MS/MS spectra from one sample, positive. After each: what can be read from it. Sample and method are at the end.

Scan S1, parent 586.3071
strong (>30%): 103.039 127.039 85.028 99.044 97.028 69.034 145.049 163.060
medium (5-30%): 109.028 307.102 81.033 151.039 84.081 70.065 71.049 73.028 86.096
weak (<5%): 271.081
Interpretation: C25H48NO14+; most likely C25H44O14 as [M+NH4]+. No structure assigned. (p = 0.96). Collision energy 27.5.
Peak formulas, by exact mass: 69.034 C4H5O+; 71.049 C4H7O+; 73.028 C3H5O2+; 81.033 C5H5O+; 85.028 C4H5O2+; 97.028 C5H5O2+; 99.044 C5H7O2+; 103.039 C4H7O3+; 109.028 C6H5O2+; 127.039 C6H7O3+; 145.049 C6H9O4+; 151.039 C8H7O3+; 163.060 C6H11O5+; 271.081 C12H15O7+; 307.102 C12H19O9+

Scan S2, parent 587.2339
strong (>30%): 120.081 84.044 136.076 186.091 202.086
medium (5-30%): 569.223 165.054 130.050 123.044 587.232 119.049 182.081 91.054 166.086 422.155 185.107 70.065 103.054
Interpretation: C28H35N4O10+; most likely C28H34N4O10 as [M+H]+. No structure assigned. (p = 0.97). Collision energy 27.5.
Peak formulas, by exact mass: 70.065 C4H8N+; 84.044 C4H6NO+; 91.054 C7H7+; 103.054 C8H7+; 119.049 C8H7O+; 120.081 C8H10N+; 123.044 C7H7O2+; 130.050 C5H8NO3+; 136.076 C8H10NO+; 165.054 C9H9O3+; 166.086 C9H12NO2+; 182.081 C9H12NO3+; 185.107 C12H13N2+; 186.091 C12H12NO+; 202.086 C12H12NO2+; 422.155 C19H24N3O8+; 569.223 C28H33N4O9+; 587.232 precursor

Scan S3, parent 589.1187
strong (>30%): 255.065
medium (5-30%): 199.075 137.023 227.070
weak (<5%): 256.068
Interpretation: The ion is C27H25O15+. (p = 0.95). Collision energy 27.5.
Peak formulas, by exact mass: 137.023 C7H5O3+; 199.075 C13H11O2+; 227.070 C14H11O3+; 255.065 C15H11O4+

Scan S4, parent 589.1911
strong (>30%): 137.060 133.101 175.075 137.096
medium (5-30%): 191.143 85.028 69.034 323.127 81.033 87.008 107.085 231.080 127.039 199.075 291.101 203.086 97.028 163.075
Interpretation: The ion is C29H33O13+. (p = 0.99). Collision energy 27.5.
Peak formulas, by exact mass: 69.034 C4H5O+; 81.033 C5H5O+; 85.028 C4H5O2+; 87.008 C3H3O3+; 97.028 C5H5O2+; 107.085 C8H11+; 127.039 C6H7O3+; 133.101 C10H13+; 137.060 C8H9O2+; 137.096 C9H13O+; 163.075 C10H11O2+; 175.075 C11H11O2+; 191.143 C13H19O+; 199.075 C13H11O2+; 203.086 C16H11+; 231.080 C17H11O+; 291.101 C19H15O3+; 323.127 C20H19O4+

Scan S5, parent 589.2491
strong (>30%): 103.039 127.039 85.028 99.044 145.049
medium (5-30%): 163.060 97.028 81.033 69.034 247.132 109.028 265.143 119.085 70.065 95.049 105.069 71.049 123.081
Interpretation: The ion is C27H41O14+. (p = 0.98). Collision energy 27.5.
Peak formulas, by exact mass: 69.034 C4H5O+; 71.049 C4H7O+; 81.033 C5H5O+; 85.028 C4H5O2+; 95.049 C6H7O+; 97.028 C5H5O2+; 99.044 C5H7O2+; 103.039 C4H7O3+; 105.069 C8H9+; 109.028 C6H5O2+; 119.085 C9H11+; 123.081 C8H11O+; 127.039 C6H7O3+; 145.049 C6H9O4+; 163.060 C6H11O5+; 247.132 C15H19O3+; 265.143 C15H21O4+

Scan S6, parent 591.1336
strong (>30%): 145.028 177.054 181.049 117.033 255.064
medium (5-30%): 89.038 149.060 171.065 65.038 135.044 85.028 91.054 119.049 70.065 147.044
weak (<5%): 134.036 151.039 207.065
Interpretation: Formula C27H26O15 ([M+H]+), rings plus double bonds: 15. No structure assigned. Collision energy 27.5.
Peak formulas, by exact mass: 65.038 C5H5+; 85.028 C4H5O2+; 89.038 C7H5+; 91.054 C7H7+; 117.033 C8H5O+; 119.049 C8H7O+; 135.044 C8H7O2+; 145.028 C9H5O2+; 147.044 C9H7O2+; 149.060 C9H9O2+; 151.039 C8H7O3+; 171.065 C8H11O4+; 177.054 C10H9O3+; 181.049 C9H9O4+; 207.065 C11H11O4+; 255.064 C15H11O4+

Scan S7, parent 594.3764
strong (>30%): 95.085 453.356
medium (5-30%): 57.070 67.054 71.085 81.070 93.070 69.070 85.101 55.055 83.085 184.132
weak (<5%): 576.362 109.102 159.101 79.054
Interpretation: The ion is C29H57NO9P+. (p = 0.98). Collision energy 27.5.
Peak formulas, by exact mass: 55.055 C4H7+; 57.070 C4H9+; 67.054 C5H7+; 69.070 C5H9+; 71.085 C5H11+; 81.070 C6H9+; 83.085 C6H11+; 85.101 C6H13+; 93.070 C7H9+; 95.085 C7H11+; 184.132 C10H18NO2+; 453.356 C27H49O5+

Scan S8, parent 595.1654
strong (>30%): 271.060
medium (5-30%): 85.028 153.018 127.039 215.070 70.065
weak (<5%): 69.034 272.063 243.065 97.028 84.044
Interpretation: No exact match. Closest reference: kaempferol-3-O-hexoxyl-hexoside, O=c1c(OC2OC(COC3OC(CO)C(O)C(O)C3O)C(O)C(O)C2O)c(-c2ccc(O)cc2)oc2cc(O)cc(O)c12 ([M+H]+ 611.1607), shifted by -15.9949 (-O). Formula C27H30O15, [M+H]+. Most simply one oxygen fewer (a deoxy form), position undetermined. The formula is firmer than the structure. Collision energy 27.5.
Peak formulas, by exact mass: 69.034 C4H5O+; 85.028 C4H5O2+; 97.028 C5H5O2+; 127.039 C6H7O3+; 153.018 C7H5O4+; 215.070 C13H11O3+; 243.065 C14H11O4+; 271.060 C15H11O5+

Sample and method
Source given for the study: Glycine max
Acquired on: Q Exactive
Dataset: Reference metabolome of Glycine max, several tissues, redundant spectra removed
